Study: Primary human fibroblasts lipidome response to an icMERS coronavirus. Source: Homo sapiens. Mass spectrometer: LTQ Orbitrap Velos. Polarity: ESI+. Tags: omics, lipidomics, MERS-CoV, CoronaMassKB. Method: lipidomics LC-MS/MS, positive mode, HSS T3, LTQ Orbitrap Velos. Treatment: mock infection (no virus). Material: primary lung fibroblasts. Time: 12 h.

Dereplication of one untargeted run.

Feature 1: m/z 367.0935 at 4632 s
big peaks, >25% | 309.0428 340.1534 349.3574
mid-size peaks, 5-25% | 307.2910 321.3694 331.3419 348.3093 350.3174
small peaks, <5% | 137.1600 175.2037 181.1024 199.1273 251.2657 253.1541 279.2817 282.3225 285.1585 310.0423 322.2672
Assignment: Unassigned.

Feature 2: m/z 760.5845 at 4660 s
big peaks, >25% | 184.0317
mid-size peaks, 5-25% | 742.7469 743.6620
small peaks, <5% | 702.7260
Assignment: Composition C42H83NO8P+; not identified further.

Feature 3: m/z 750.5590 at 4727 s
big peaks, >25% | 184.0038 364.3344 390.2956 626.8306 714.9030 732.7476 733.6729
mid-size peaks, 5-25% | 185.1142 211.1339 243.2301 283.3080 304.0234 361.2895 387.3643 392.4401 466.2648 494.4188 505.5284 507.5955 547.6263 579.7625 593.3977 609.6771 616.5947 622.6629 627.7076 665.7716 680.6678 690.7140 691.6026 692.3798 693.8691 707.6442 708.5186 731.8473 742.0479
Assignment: No annotation.

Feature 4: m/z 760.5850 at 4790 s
big peaks, >25% | 184.0278 [C8H9O3P+•]
mid-size peaks, 5-25% | 742.6520 743.6600
small peaks, <5% | 185.2109 281.1394 504.3278 505.2695 675.6507 700.7685 702.7423 747.4742
Assignment: Composition C42H83NO8P+; not identified further. Likely class: Glycerophospholipids.
